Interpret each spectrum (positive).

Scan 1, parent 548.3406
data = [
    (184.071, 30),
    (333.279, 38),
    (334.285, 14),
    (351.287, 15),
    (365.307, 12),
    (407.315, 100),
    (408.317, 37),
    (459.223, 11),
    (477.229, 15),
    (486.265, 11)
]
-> Unassigned. Retention 7.3 min.

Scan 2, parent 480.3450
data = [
    (86.097, 10, "C5H12N+"),
    (104.107, 92, "C5H14NO+"),
    (105.110, 5),
    (125.000, 30, "C2H6O4P+"),
    (166.062, 2),
    (184.073, 100),
    (185.076, 7),
    (199.037, 3),
    (462.335, 2),
    (480.345, 86, "C24H51NO6P+ (precursor)")
]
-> Composition C24H51NO6P+; not identified further. Class: Glycerophospholipids. Retention 6.9 min.

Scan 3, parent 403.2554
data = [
    (86.097, 52, "C5H12N+"),
    (87.100, 7),
    (120.064, 7),
    (120.081, 13, "C8H10N+"),
    (129.102, 26, "C6H13N2O+"),
    (143.117, 100, "C7H15N2O+"),
    (144.122, 7),
    (171.113, 22, "C8H15N2O2+"),
    (233.151, 22),
    (263.140, 10)
]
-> C18H35N4O6+; most likely C18H34N4O6 as [M+H]+. No structure assigned. Retention 3.3 min.

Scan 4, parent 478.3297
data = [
    (86.097, 11, "C5H12N+"),
    (104.107, 83, "C5H14NO+"),
    (105.111, 4),
    (125.000, 29, "C2H6O4P+"),
    (166.061, 3),
    (184.073, 100),
    (185.075, 5),
    (258.109, 7, "C8H21NO6P+"),
    (337.268, 3),
    (478.331, 43, "C24H49NO6P+ (precursor)")
]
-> Composition C24H49NO6P+; not identified further. Class: Glycerophospholipids. Retention 6.6 min.

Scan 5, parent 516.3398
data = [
    (86.097, 39, "C5H12N+"),
    (132.103, 11, "C6H14NO2+"),
    (143.118, 100, "C7H15N2O+"),
    (171.113, 56, "C8H15N2O2+"),
    (187.144, 36, "C9H19N2O2+"),
    (215.138, 48, "C10H19N2O3+"),
    (233.149, 61, "C10H21N2O4+"),
    (284.196, 20, "C14H26N3O3+"),
    (328.223, 17, "C16H30N3O4+ loss of C8H16N2O3"),
    (385.245, 15, "C18H33N4O5+ loss of C6H13NO2")
]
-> C24H46N5O7+; most likely C24H45N5O7 as [M+H]+. No structure assigned. Class: Carboxylic acids and derivatives. Retention 4.3 min.

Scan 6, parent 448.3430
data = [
    (85.029, 27, "C4H5O2+"),
    (93.070, 5, "C7H9+"),
    (95.089, 7),
    (107.086, 8, "C8H11+"),
    (119.087, 4),
    (121.101, 9, "C9H13+"),
    (135.118, 7, "C10H15+"),
    (144.101, 15, "C7H14NO2+"),
    (278.285, 8, "C19H36N+ loss of C8H10O4"),
    (448.341, 100, "C27H46NO4+ (precursor)")
]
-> Composition C27H46NO4+; not identified further. Retention 7.0 min.

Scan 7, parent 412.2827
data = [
    (98.986, 4),
    (119.084, 2),
    (155.013, 9),
    (238.253, 100, "C16H32N+ loss of C3H11O6P"),
    (239.256, 18),
    (256.262, 21, "C16H34NO+ loss of C3H9O5P"),
    (257.265, 4),
    (336.231, 8, "C16H35NO4P+ loss of C3H8O2"),
    (392.255, 5),
    (410.264, 6)
]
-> Composition C19H43NO6P+; not identified further. May be an in-source fragment. Retention 6.5 min.

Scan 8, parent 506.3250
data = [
    (86.098, 6),
    (104.107, 48, "C5H14NO+"),
    (124.999, 26, "C2H6O4P+"),
    (181.027, 12, "C5H10O5P+"),
    (184.073, 100),
    (185.076, 4),
    (240.099, 14, "C8H19NO5P+"),
    (327.290, 4),
    (367.279, 4),
    (492.349, 4)
]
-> [M+H]+ of LPC 17:2, C25H48NO7P (rule-based lipid annotation). Retention 7.3 min.

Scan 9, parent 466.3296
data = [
    (86.097, 8, "C5H12N+"),
    (104.107, 85, "C5H14NO+"),
    (105.111, 4),
    (125.000, 29, "C2H6O4P+"),
    (166.065, 2),
    (184.073, 100),
    (185.077, 5),
    (199.036, 2),
    (448.317, 2),
    (466.329, 75, "C23H49NO6P+ (precursor)")
]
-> C23H49NO6P+; most likely C23H48NO6P as [M+H]+. No structure assigned. Retention 6.5 min.

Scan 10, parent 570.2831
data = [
    (88.040, 25),
    (98.985, 26, "H4O4P+"),
    (106.050, 14, "C3H8NO3+"),
    (119.086, 13, "C9H11+"),
    (131.085, 17, "C10H11+"),
    (145.101, 15, "C11H13+"),
    (155.010, 17, "C3H8O5P+"),
    (173.020, 36, "C3H10O6P+"),
    (385.274, 100, "C25H37O3+ loss of C3H8NO6P"),
    (386.278, 29)
]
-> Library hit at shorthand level: LPS 22:6 | C28H44NO9P | [M+H]+. The chain is known only by its carbons and double bonds. Retention 6.7 min.

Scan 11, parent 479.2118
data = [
    (104.053, 33, "C4H10NS+"),
    (146.064, 11, "C6H12NOS+"),
    (158.092, 8, "C6H12N3O2+"),
    (174.071, 13),
    (175.119, 29, "C6H15N4O2+"),
    (235.094, 5),
    (289.131, 25),
    (290.141, 5, "C13H24NO4S+ loss of C5H11N5OS"),
    (306.159, 9, "C11H24N5O3S+ loss of C7H11NO2S"),
    (479.210, 100, "C18H35N6O5S2+ (precursor)")
]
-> C18H35N6O5S2+; most likely C18H34N6O5S2 as [M+H]+. No structure assigned. Class: Carboxylic acids and derivatives. Retention 2.7 min.
Chance of each structure for C18H34N6O5S2 [M+H]+: 14% CSCCC(NC(C)=O)C(=O)NC(CCSC)C(=O)NC(CCCNC(=N)N)C(=O)O (in silico); 86% other

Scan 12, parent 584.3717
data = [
    (86.097, 7),
    (104.107, 75, "C5H14NO+"),
    (105.110, 5),
    (125.000, 10, "C2H6O4P+"),
    (166.063, 1),
    (181.025, 3),
    (184.073, 71),
    (185.077, 4),
    (566.361, 1),
    (584.372, 100, "C31H55NO7P+ (precursor)")
]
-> Level 3: LPC 23:5 | C31H54NO7P | [M+H]+. Double-bond position and branching are not determined. Retention 6.7 min.

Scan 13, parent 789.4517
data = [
    (120.082, 26, "C8H10N+"),
    (171.112, 22, "C8H15N2O2+"),
    (280.165, 32, "C14H22N3O3+"),
    (298.175, 53, "C14H24N3O4+"),
    (397.245, 35),
    (472.277, 100, "C21H38N5O7+"),
    (473.281, 26),
    (597.343, 24),
    (619.345, 29),
    (789.451, 29, "C38H61N8O10+ (precursor)")
]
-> C38H61N8O10+; most likely C38H60N8O10 as [M+H]+. No structure assigned. Class: Polypeptides. Retention 4.3 min.

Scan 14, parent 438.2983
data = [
    (84.082, 2, "C5H10N+"),
    (98.984, 2, "H4O4P+"),
    (155.010, 7, "C3H8O5P+"),
    (266.284, 100, "C18H36N+ loss of C3H9O6P"),
    (267.287, 19),
    (284.294, 21, "C18H38NO+ loss of C3H7O5P"),
    (285.297, 4),
    (364.261, 6, "C18H39NO4P+ loss of C3H6O2"),
    (420.288, 5, "C21H43NO5P+ loss of H2O"),
    (438.297, 10, "C21H45NO6P+ (precursor)")
]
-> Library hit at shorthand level: LPE O-16:1 | C21H44NO6P | [M+H]+. Retention 7.1 min.

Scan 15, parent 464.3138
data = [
    (155.010, 8, "C3H8O5P+"),
    (292.300, 100, "C20H38N+ loss of C3H9O6P"),
    (293.303, 24),
    (294.306, 3),
    (310.310, 27, "C20H40NO+ loss of C3H7O5P"),
    (311.314, 7),
    (327.289, 4, "C20H39O3+ loss of C3H8NO3P"),
    (390.278, 8, "C20H41NO4P+ loss of C3H6O2"),
    (446.302, 6, "C23H45NO5P+ loss of H2O"),
    (464.313, 13, "C23H47NO6P+ (precursor)")
]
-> Composition C23H47NO6P+; not identified further. Retention 7.3 min.

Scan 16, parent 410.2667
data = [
    (84.084, 2),
    (98.985, 3),
    (155.009, 9),
    (238.253, 100, "C16H32N+ loss of C3H9O6P"),
    (239.256, 14),
    (256.263, 18, "C16H34NO+ loss of C3H7O5P"),
    (257.267, 5),
    (336.231, 5, "C16H35NO4P+ loss of C3H6O2"),
    (392.253, 5),
    (410.264, 6, "C19H41NO6P+ (precursor)")
]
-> Lipid LPE O-14:1 (C19H40NO6P, [M+H]+); chains and positions are not fixed. Retention 6.5 min.

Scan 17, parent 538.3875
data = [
    (86.097, 11, "C5H12N+"),
    (104.107, 57, "C5H14NO+"),
    (124.999, 14, "C2H6O4P+"),
    (155.010, 14, "C3H8O5P+"),
    (173.020, 10, "C3H10O6P+"),
    (184.073, 87),
    (353.306, 100, "C22H41O3+ loss of C5H16NO4P"),
    (354.307, 27),
    (366.302, 13),
    (538.389, 78, "C27H57NO7P+ (precursor)")
]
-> Lipid: LPC 19:0 (C27H56NO7P, [M+H]+). Retention 7.3 min.

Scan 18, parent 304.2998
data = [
    (91.055, 77, "C7H7+"),
    (92.058, 6),
    (104.106, 2),
    (212.237, 100, "C14H30N+ loss of C7H8"),
    (213.240, 16),
    (228.976, 1),
    (304.300, 74, "C21H38N+ (precursor)")
]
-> [M]+ of C21H38N: Benzododecinium, CCCCCCCCCCCC[N+](C)(C)Cc1ccccc1, or an isomer much like it. Retention 6.9 min.
Chance of each structure for C21H38N [M]+: 97% Benzododecinium, CCCCCCCCCCCC[N+](C)(C)Cc1ccccc1; 3% other

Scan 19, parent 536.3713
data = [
    (104.108, 24, "C5H14NO+"),
    (124.999, 6, "C2H6O4P+"),
    (184.073, 100),
    (185.077, 7),
    (258.110, 3),
    (353.308, 11, "C25H39N+•"),
    (518.364, 3),
    (519.359, 2),
    (534.386, 2),
    (536.371, 28, "C27H55NO7P+ (precursor)")
]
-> LPC 19:1, C27H54NO7P, [M+H]+; lysophosphatidylcholine by its class-specific fragments. Retention 7.5 min.

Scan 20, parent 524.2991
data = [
    (88.040, 4, "C3H6NO2+"),
    (98.984, 5, "H4O4P+"),
    (155.010, 13, "C3H8O5P+"),
    (173.020, 11, "C3H10O6P+"),
    (184.073, 6),
    (265.252, 7, "C18H33O+"),
    (339.289, 100, "C21H39O3+ loss of C3H8NO6P"),
    (340.293, 27),
    (352.285, 12, "C21H38NO3+ loss of C3H9O6P"),
    (353.287, 3)
]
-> C24H46NO9P, [M+H]+: LPS 18:1 or an isomer (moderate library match). Retention 7.0 min.

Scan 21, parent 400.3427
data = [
    (85.029, 84, "C4H5O2+"),
    (86.033, 4),
    (95.084, 2),
    (109.102, 2, "C8H13+"),
    (144.101, 16, "C7H14NO2+"),
    (239.235, 7),
    (283.262, 13),
    (341.269, 22, "C20H37O4+ loss of C3H9N"),
    (342.272, 5),
    (400.342, 100, "C23H46NO4+ (precursor)")
]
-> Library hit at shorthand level: CAR 16:0 | C23H45NO4 | [M+H]+. Retention 7.4 min.

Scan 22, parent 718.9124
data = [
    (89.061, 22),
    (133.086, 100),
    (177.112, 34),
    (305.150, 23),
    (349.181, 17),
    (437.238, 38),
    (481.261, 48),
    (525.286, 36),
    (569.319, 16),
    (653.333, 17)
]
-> No confident match or formula. Retention 4.5 min.

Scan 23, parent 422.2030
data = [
    (120.081, 100, "C8H10N+"),
    (121.081, 12),
    (129.065, 15, "C5H9N2O2+"),
    (147.079, 12, "C8H9N3+•"),
    (166.084, 4),
    (177.101, 13, "C8H11N5+•"),
    (191.116, 7),
    (205.096, 7, "C11H13N2O2+"),
    (276.132, 11),
    (347.170, 4, "C17H23N4O4+ loss of C2H5NO2")
]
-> C19H28N5O6+; most likely C19H27N5O6 as [M+H]+. No structure assigned. Retention 1.5 min.

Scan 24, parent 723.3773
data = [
    (86.096, 7, "C5H12N+"),
    (120.080, 10, "C8H10N+"),
    (129.100, 8),
    (157.095, 11),
    (205.099, 40, "C8H14FN2O3+"),
    (233.096, 21),
    (257.185, 100),
    (258.185, 7),
    (344.219, 18),
    (345.216, 7)
]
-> C40H48FN8O4+ fits the precursor and fragments; [M+H]+ of C40H47FN8O4. Structure not assigned. Retention 4.8 min.

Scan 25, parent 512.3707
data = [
    (86.097, 6, "C5H12N+"),
    (97.101, 3),
    (104.108, 75, "C5H14NO+"),
    (105.110, 7),
    (125.000, 27, "C2H6O4P+"),
    (184.073, 100),
    (185.076, 8),
    (313.271, 3),
    (327.290, 19, "C20H39O3+ loss of C5H16NO4P"),
    (512.372, 87, "C25H55NO7P+ (precursor)")
]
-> C25H55NO7P+; most likely C25H54NO7P as [M+H]+. No structure assigned. Retention 6.9 min.
Chance of each structure for C25H54NO7P [M+H]+: 47% 1-O-(2-methoxyhexadecyl)-glycerol-3-phosphocholine, CCCCCCCCCCCCCCC(COCC(O)COP(=O)([O-])OCC[N+](C)(C)C)OC; 53% other

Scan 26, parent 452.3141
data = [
    (155.008, 6),
    (278.282, 2),
    (280.299, 100, "C19H38N+ loss of C3H9O6P"),
    (281.303, 24),
    (298.312, 17, "C19H40NO+ loss of C3H7O5P"),
    (299.316, 4),
    (378.280, 6),
    (434.302, 5, "C22H45NO5P+ loss of H2O"),
    (450.357, 6),
    (452.313, 12, "C22H47NO6P+ (precursor)")
]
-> Lipid LPE O-17:1 (C22H46NO6P, [M+H]+); chains and positions are not fixed. Retention 7.4 min.

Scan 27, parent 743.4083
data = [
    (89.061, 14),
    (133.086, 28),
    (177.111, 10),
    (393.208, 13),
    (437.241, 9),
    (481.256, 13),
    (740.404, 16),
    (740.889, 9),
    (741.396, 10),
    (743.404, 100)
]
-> Not annotated. Retention 4.5 min.

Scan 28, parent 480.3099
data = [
    (86.100, 3),
    (104.106, 26, "C5H14NO+"),
    (125.002, 11),
    (184.073, 100),
    (185.075, 6),
    (258.107, 4),
    (297.239, 3),
    (462.311, 5),
    (478.331, 7),
    (480.310, 9, "C23H47NO7P+ (precursor)")
]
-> LPC 15:1, C23H46NO7P, [M+H]+; lysophosphatidylcholine by its class-specific fragments. Retention 6.4 min.

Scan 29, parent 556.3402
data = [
    (86.096, 4),
    (104.107, 21, "C5H14NO+"),
    (125.000, 7, "C2H6O4P+"),
    (155.010, 4, "C3H8O5P+"),
    (184.073, 100),
    (185.076, 6),
    (258.113, 2),
    (313.273, 2),
    (538.331, 4),
    (556.340, 20, "C29H51NO7P+ (precursor)")
]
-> Fragments are those of a lysophosphatidylcholine. Mass fits LPC 21:5, C29H50NO7P, as [M+H]+. The chain is known only by its carbons and double bonds. Retention 6.8 min.

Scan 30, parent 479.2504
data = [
    (86.097, 42),
    (102.055, 14, "C4H8NO2+"),
    (120.081, 45, "C8H10N+"),
    (155.081, 12, "C7H11N2O2+"),
    (166.086, 94, "C9H12NO2+"),
    (173.092, 18, "C7H13N2O3+"),
    (201.085, 12),
    (215.140, 100, "C10H19N2O3+"),
    (237.125, 31),
    (243.133, 61, "C11H19N2O4+")
]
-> C23H35N4O7+; most likely C23H34N4O7 as [M+H]+. No structure assigned. Retention 3.7 min.

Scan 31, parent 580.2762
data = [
    (130.065, 68, "C9H8N+"),
    (159.091, 94, "C10H11N2+"),
    (170.060, 41, "C11H8NO+"),
    (201.123, 35, "C9H17N2O3+"),
    (202.086, 35, "C12H12NO2+"),
    (214.096, 19, "C12H12N3O+"),
    (279.170, 28, "C15H23N2O3+"),
    (285.087, 80, "C15H13N2O4+"),
    (302.114, 100, "C15H16N3O4+"),
    (303.114, 19)
]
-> C30H38N5O7+; most likely C30H37N5O7 as [M+H]+. No structure assigned. Retention 4.6 min.
Chance of each structure for C30H37N5O7 [M+H]+: 14% CC(C)CC(NC(=O)C(CC(=O)O)NC(=O)C(N)Cc1c[nH]c2ccccc12)C(=O)NC(Cc1ccccc1)C(=O)O (in silico); 8% CCC(C)C(NC(=O)C(CC(=O)O)NC(=O)C(N)Cc1c[nH]c2ccccc12)C(=O)NC(Cc1ccccc1)C(=O)O (in silico); 78% other

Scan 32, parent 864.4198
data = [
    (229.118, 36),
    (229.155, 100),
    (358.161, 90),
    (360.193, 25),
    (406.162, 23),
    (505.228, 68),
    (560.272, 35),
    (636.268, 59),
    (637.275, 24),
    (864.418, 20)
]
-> Unassigned. Retention 4.4 min.

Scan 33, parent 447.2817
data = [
    (86.097, 52, "C5H12N+"),
    (130.086, 100, "C6H12NO2+"),
    (141.065, 17, "C6H9N2O2+"),
    (157.097, 25, "C7H13N2O2+"),
    (175.107, 79, "C7H15N2O3+"),
    (185.091, 76, "C8H13N2O3+"),
    (187.143, 53, "C9H19N2O2+"),
    (203.102, 42, "C8H15N2O4+"),
    (226.155, 16, "C11H20N3O2+"),
    (245.186, 35, "C12H25N2O3+")
]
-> C20H39N4O7+; most likely C20H38N4O7 as [M+H]+. No structure assigned. Retention 3.7 min.
Chance of each structure for C20H38N4O7 [M+H]+: 7% CC(C)CC(NC(=O)C(CC(C)C)NC(=O)C(NC(=O)C(N)C(C)O)C(C)O)C(=O)O (in silico); 3% CCC(C)C(NC(=O)C(CC(C)C)NC(=O)C(NC(=O)C(N)C(C)O)C(C)O)C(=O)O (in silico); 3% CCC(C)C(NC(=O)C(NC(=O)C(N)C(C)O)C(C)O)C(=O)NC(CC(C)C)C(=O)O (in silico); 87% other

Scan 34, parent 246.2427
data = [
    (88.078, 13),
    (102.092, 6),
    (106.086, 9),
    (202.216, 4, "C12H28NO+ loss of C2H4O"),
    (228.232, 24, "C14H30NO+ loss of H2O"),
    (246.243, 100, "C14H32NO2+ (precursor)")
]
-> Composition C14H32NO2+; not identified further. Retention 5.0 min.

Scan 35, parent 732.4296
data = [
    (120.081, 33, "C8H10N+"),
    (171.114, 21, "C8H15N2O2+"),
    (185.091, 38, "C8H13N2O3+"),
    (231.170, 17, "C11H23N2O3+"),
    (280.166, 18, "C14H22N3O3+"),
    (298.176, 32, "C14H24N3O4+"),
    (318.181, 21, "C17H24N3O3+"),
    (415.255, 100, "C19H35N4O6+"),
    (416.256, 16),
    (562.323, 28, "C28H44N5O7+ loss of C8H14N2O2")
]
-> C36H58N7O9+; most likely C36H57N7O9 as [M+H]+. No structure assigned. Retention 4.4 min.

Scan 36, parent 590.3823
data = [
    (86.097, 5, "C5H12N+"),
    (104.107, 27, "C5H14NO+"),
    (125.001, 3),
    (184.074, 100),
    (185.078, 6),
    (258.110, 4, "C8H21NO6P+"),
    (407.307, 3),
    (505.224, 3),
    (573.385, 3),
    (590.382, 34, "C30H57NO8P+ (precursor)")
]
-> C30H57NO8P+; most likely C30H56NO8P as [M+H]+. No structure assigned. Retention 7.4 min.
Chance of each structure for C30H56NO8P [M+H]+: 13% CCCCCc1oc(CCCCCCCCCCC(=O)OCC(O)COP(=O)([O-])OCC[N+](C)(C)C)c(C)c1C (in silico); 7% CCCCCc1oc(CCCCCCCCCCC(=O)OC(CO)COP(=O)([O-])OCC[N+](C)(C)C)c(C)c1C (in silico); 80% other

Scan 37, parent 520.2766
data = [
    (70.067, 8),
    (120.081, 36, "C8H10N+"),
    (143.118, 20, "C7H15N2O+"),
    (171.113, 16, "C8H15N2O2+"),
    (199.180, 8, "C11H23N2O+"),
    (203.102, 100, "C8H15N2O4+"),
    (204.106, 7),
    (217.132, 7),
    (260.124, 11, "C10H18N3O5+"),
    (350.169, 19)
]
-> C25H38N5O7+; most likely C25H37N5O7 as [M+H]+. No structure assigned. Class: Polypeptides. Retention 3.5 min.

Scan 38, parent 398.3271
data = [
    (85.029, 70),
    (129.076, 5),
    (144.101, 27),
    (296.297, 33),
    (297.300, 8),
    (339.253, 14, "C20H35O4+ loss of C3H9N"),
    (398.327, 100, "C23H44NO4+ (precursor)")
]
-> Level 3: CAR 16:1 | C23H43NO4 | [M+H]+. Retention 6.9 min.

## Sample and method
Source given for the study: food metagenome
Acquired on: maXis
Material: langostino
Method: dilution 5x
Title: GFOP - subsets - Qemistree
